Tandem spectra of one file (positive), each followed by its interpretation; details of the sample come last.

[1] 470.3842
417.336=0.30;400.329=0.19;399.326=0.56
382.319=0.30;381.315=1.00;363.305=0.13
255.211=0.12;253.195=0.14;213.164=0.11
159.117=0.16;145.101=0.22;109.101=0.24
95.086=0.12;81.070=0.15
Ion C27H52NO5+, likely [M+NH4]+ of C27H48O5; structure open. Likely class: Steroids and steroid derivatives. Confidence 0.99. Retention time: 4.3 min.
Peaks: 81.070: C6H9+; 95.086: C7H11+; 109.101: C8H13+; 145.101: C11H13+; 159.117: C12H15+; 213.164: C16H21+; 253.195: C19H25+; 255.211: C19H27+; 381.315: C27H41O+; 399.326: C27H43O2+; 417.336: C27H45O3+
Structure candidates for C27H48O5 [M+NH4]+, most likely first: 5beta-Bufol, CC(CCCC(C)(O)CO)C1CCC2C3C(O)CC4CC(O)CCC4(C)C3CC(O)C12C (14%); 5b-Cholestane-3a,7a,12a,24,25-pentol, CC(CCC(O)C(C)(C)O)C1CCC2C3C(O)CC4CC(O)CCC4(C)C3CC(O)C12C (8%); 5b-Cholestane-3a,7a,12a,23R,25-pentol, CC(CC(O)CC(C)(C)O)C1CCC2C3C(O)CC4CC(O)CCC4(C)C3CC(O)C12C (5%); 5beta-cholestane-3alpha,7alpha,12alpha,24,26-pentol, CC(CO)C(O)CCC(C)C1CCC2C3C(O)CC4CC(O)CCC4(C)C3CC(O)C12C (4%); not listed (69%)

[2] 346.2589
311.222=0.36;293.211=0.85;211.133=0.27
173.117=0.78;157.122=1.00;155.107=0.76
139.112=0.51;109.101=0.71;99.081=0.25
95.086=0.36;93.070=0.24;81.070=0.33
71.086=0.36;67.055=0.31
Ion C18H36NO5+, likely [M+NH4]+ of C18H32O5; structure open. Confidence 0.90. Retention time: 4.1 min.
Peaks: 67.055: C5H7+; 71.086: C5H11+; 81.070: C6H9+; 93.070: C7H9+; 95.086: C7H11+; 99.081: C6H11O+; 109.101: C8H13+; 139.112: C9H15O+; 155.107: C9H15O2+; 157.122: C9H17O2+; 173.117: C9H17O3+; 293.211: C18H29O3+; 311.222: C18H31O4+

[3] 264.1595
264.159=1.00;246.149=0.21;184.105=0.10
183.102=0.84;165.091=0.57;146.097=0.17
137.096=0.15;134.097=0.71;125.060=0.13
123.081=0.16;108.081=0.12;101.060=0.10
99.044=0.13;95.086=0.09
The ion is C15H22NO3+. Confidence 0.99. Retention time: 4.2 min.
Peaks: 95.086: C7H11+; 99.044: C5H7O2+; 101.060: C5H9O2+; 108.081: C7H10N+; 123.081: C8H11O+; 125.060: C7H9O2+; 134.097: C9H12N+; 137.096: C9H13O+; 146.097: C10H12N+; 165.091: C10H13O2+; 183.102: C10H15O3+; 246.149: C15H20NO2+; 264.159: precursor

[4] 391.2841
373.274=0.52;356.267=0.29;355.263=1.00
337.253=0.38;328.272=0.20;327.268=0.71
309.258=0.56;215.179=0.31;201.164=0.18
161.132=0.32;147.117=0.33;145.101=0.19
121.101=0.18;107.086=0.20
[M+H]+ of 12-Ketolithocholic acid (C24H38O4); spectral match. CC(CCC(=O)O)C1CCC2C3CCC4CC(O)CCC4(C)C3CC(=O)C12C. (Lipids and lipid-like molecules / Steroids and steroid derivatives). Retention time: 4.5 min.
Peaks: 107.086: C8H11+; 121.101: C9H13+; 145.101: C11H13+; 147.117: C11H15+; 161.132: C12H17+; 201.164: C15H21+; 215.179: C16H23+; 309.258: C23H33+; 327.268: C23H35O+; 337.253: C24H33O+; 355.263: C24H35O2+; 373.274: C24H37O3+

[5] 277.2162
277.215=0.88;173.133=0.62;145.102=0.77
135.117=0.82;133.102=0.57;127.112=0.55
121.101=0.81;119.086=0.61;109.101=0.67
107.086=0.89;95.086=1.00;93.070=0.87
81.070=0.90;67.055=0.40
The ion is C18H29O2+. Confidence 1.00. Retention time: 4.2 min.
Peaks: 67.055: C5H7+; 81.070: C6H9+; 93.070: C7H9+; 95.086: C7H11+; 107.086: C8H11+; 109.101: C8H13+; 119.086: C9H11+; 121.101: C9H13+; 127.112: C8H15O+; 133.102: C10H13+; 135.117: C10H15+; 145.102: C11H13+; 173.133: C13H17+; 277.215: precursor

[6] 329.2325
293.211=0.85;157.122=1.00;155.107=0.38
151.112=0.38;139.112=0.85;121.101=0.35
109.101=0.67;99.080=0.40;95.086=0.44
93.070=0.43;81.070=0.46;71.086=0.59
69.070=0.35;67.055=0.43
Ion C18H33O5+, likely [M+H]+ of C18H32O5; structure open. Confidence 0.82. Retention time: 4.1 min.
Peaks: 67.055: C5H7+; 69.070: C5H9+; 71.086: C5H11+; 81.070: C6H9+; 93.070: C7H9+; 95.086: C7H11+; 99.080: C6H11O+; 109.101: C8H13+; 121.101: C9H13+; 139.112: C9H15O+; 151.112: C10H15O+; 155.107: C9H15O2+; 157.122: C9H17O2+; 293.211: C18H29O3+

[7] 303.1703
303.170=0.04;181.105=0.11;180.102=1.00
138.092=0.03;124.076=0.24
Tentative composition C17H23N2O3+. Confidence 0.53. Retention time: 4.2 min.
Peaks: 124.076: C7H10NO+; 180.102: C10H14NO2+; 303.170: precursor

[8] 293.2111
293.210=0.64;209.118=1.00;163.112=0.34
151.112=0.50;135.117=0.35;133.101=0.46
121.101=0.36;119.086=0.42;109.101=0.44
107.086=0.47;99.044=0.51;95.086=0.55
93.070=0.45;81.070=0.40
The ion is C18H29O3+. Confidence 1.00. Retention time: 4.1 min.
Peaks: 81.070: C6H9+; 93.070: C7H9+; 95.086: C7H11+; 99.044: C5H7O2+; 107.086: C8H11+; 109.101: C8H13+; 119.086: C9H11+; 121.101: C9H13+; 133.101: C10H13+; 135.117: C10H15+; 151.112: C10H15O+; 163.112: C11H15O+; 209.118: C12H17O3+; 293.210: precursor

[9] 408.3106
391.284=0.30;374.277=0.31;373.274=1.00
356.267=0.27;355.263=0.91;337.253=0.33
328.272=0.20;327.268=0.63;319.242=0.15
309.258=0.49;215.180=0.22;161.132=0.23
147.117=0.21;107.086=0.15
Formula C24H38O4, ion [M+NH4]+. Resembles 12-Ketolithocholic acid (CC(CCC(=O)O)C1CCC2C3CCC4CC(O)CCC4(C)C3CC(=O)C12C) but not peak for peak; possibly an isomer. Class: Lipids and lipid-like molecules / Steroids and steroid derivatives. Retention time: 4.5 min.
Peaks: 107.086: C8H11+; 147.117: C11H15+; 161.132: C12H17+; 215.180: C16H23+; 309.258: C23H33+; 337.253: C24H33O+; 355.263: C24H35O2+; 373.274: C24H37O3+; 391.284: C24H39O4+

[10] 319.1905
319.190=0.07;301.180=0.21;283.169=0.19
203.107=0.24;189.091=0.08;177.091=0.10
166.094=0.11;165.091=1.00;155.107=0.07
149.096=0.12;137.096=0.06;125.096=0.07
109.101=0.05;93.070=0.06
The ion is C19H27O4+. Confidence 1.00. Retention time: 4.3 min.
Peaks: 93.070: C7H9+; 109.101: C8H13+; 125.096: C8H13O+; 137.096: C9H13O+; 149.096: C10H13O+; 155.107: C9H15O2+; 165.091: C10H13O2+; 177.091: C11H13O2+; 189.091: C12H13O2+; 203.107: C13H15O2+; 283.169: C19H23O2+; 301.180: C19H25O3+; 319.190: precursor

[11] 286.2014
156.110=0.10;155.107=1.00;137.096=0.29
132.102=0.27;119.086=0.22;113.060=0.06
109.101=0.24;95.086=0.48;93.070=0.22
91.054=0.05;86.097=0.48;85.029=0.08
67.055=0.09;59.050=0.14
The ion is C15H28NO4+. Likely class: Carboxylic acids and derivatives. Confidence 1.00. Retention time: 4.2 min.
Peaks: 59.050: C3H7O+; 67.055: C5H7+; 85.029: C4H5O2+; 86.097: C5H12N+; 91.054: C7H7+; 93.070: C7H9+; 95.086: C7H11+; 109.101: C8H13+; 113.060: C6H9O2+; 119.086: C9H11+; 132.102: C6H14NO2+; 137.096: C9H13O+; 155.107: C9H15O2+

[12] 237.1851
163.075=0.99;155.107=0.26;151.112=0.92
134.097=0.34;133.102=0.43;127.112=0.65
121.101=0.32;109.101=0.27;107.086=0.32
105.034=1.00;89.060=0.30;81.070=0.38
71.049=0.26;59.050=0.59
Ion C15H25O2+, likely [M+H]+ of C15H24O2; structure open. Confidence 0.93. Retention time: 4.3 min.
Peaks: 59.050: C3H7O+; 71.049: C4H7O+; 81.070: C6H9+; 105.034: C7H5O+; 107.086: C8H11+; 109.101: C8H13+; 121.101: C9H13+; 127.112: C8H15O+; 133.102: C10H13+; 151.112: C10H15O+; 155.107: C9H15O2+

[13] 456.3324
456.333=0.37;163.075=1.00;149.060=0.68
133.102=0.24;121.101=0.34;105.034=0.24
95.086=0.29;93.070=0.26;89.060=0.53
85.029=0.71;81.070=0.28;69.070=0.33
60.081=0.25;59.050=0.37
acylcarnitine; CAR 18:2;O2; C25H45NO6; [M+H]+. Retention time: 4.5 min.
Peaks: 59.050: C3H7O+; 60.081: C3H10N+; 69.070: C5H9+; 81.070: C6H9+; 85.029: C4H5O2+; 93.070: C7H9+; 95.086: C7H11+; 105.034: C7H5O+; 121.101: C9H13+; 133.102: C10H13+; 149.060: C9H9O2+; 163.075: C10H11O2+; 456.333: precursor

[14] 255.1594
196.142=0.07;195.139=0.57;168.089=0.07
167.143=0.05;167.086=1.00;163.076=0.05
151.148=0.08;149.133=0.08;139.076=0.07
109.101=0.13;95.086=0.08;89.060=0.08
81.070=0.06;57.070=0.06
The ion is C14H23O4+. Confidence 0.97. Retention time: 4.3 min.
Peaks: 57.070: C4H9+; 81.070: C6H9+; 95.086: C7H11+; 109.101: C8H13+; 139.076: C8H11O2+; 149.133: C11H17+; 151.148: C11H19+; 167.086: C13H11+; 167.143: C11H19O+; 195.139: C12H19O2+

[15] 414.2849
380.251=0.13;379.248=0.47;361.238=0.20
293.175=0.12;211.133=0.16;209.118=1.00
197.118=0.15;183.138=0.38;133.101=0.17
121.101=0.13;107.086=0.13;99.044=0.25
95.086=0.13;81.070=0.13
Ion C22H40NO6+, likely [M+NH4]+ of C22H36O6; structure open. Confidence 0.96. Retention time: 4.3 min.
Peaks: 81.070: C6H9+; 95.086: C7H11+; 99.044: C5H7O2+; 107.086: C8H11+; 121.101: C9H13+; 133.101: C10H13+; 183.138: C11H19O2+; 197.118: C11H17O3+; 209.118: C12H17O3+; 211.133: C12H19O3+; 361.238: C22H33O4+; 379.248: C22H35O5+

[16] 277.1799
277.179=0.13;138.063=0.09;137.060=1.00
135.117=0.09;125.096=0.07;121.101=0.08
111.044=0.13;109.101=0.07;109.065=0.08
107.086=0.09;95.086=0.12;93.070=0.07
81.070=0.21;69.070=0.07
The ion is C17H25O3+. Confidence 1.00. Retention time: 4.4 min.
Peaks: 69.070: C5H9+; 81.070: C6H9+; 93.070: C7H9+; 95.086: C7H11+; 107.086: C8H11+; 109.065: C7H9O+; 109.101: C8H13+; 111.044: C6H7O2+; 121.101: C9H13+; 125.096: C8H13O+; 135.117: C10H15+; 137.060: C8H9O2+; 277.179: precursor

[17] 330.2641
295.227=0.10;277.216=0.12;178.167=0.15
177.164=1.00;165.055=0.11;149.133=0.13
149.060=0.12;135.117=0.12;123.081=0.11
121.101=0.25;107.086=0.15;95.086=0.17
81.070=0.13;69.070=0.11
Ion C18H36NO4+, likely [M+NH4]+ of C18H32O4; structure open. Confidence 0.95. Retention time: 4.3 min.
Peaks: 69.070: C5H9+; 81.070: C6H9+; 95.086: C7H11+; 107.086: C8H11+; 121.101: C9H13+; 123.081: C8H11O+; 135.117: C10H15+; 149.060: C9H9O2+; 149.133: C11H17+; 177.164: C13H21+; 277.216: C18H29O2+; 295.227: C18H31O3+

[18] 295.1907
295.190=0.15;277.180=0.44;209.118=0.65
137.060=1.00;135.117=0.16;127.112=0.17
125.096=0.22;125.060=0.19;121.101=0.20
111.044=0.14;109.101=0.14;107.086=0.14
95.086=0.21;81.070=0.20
The ion is C17H27O4+. Confidence 0.99. Retention time: 4.4 min.
Peaks: 81.070: C6H9+; 95.086: C7H11+; 107.086: C8H11+; 109.101: C8H13+; 111.044: C6H7O2+; 121.101: C9H13+; 125.060: C7H9O2+; 125.096: C8H13O+; 127.112: C8H15O+; 135.117: C10H15+; 137.060: C8H9O2+; 209.118: C12H17O3+; 277.180: C17H25O3+; 295.190: precursor

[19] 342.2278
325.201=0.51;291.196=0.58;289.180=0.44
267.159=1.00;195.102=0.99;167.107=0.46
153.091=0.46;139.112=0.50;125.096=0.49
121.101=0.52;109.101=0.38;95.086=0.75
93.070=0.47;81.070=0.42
The ion is C18H32NO5+. Confidence 0.99. Retention time: 4.1 min.
Peaks: 81.070: C6H9+; 93.070: C7H9+; 95.086: C7H11+; 109.101: C8H13+; 121.101: C9H13+; 125.096: C8H13O+; 139.112: C9H15O+; 153.091: C9H13O2+; 167.107: C10H15O2+; 195.102: C11H15O3+; 267.159: C15H23O4+; 289.180: C18H25O3+; 325.201: C18H29O5+

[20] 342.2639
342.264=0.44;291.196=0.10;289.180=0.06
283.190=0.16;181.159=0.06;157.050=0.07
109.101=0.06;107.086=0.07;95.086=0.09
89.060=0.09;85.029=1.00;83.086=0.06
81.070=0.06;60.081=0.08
Lipid: CAR 12:1 (C19H35NO4, [M+H]+). Retention time: 4.3 min.
Peaks: 60.081: C3H10N+; 81.070: C6H9+; 83.086: C6H11+; 85.029: C4H5O2+; 95.086: C7H11+; 107.086: C8H11+; 109.101: C8H13+; 157.050: C7H9O4+; 181.159: C12H21O+; 283.190: C16H27O4+; 342.264: precursor

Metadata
Source: Homo sapiens
MS platform: Q Exactive
Study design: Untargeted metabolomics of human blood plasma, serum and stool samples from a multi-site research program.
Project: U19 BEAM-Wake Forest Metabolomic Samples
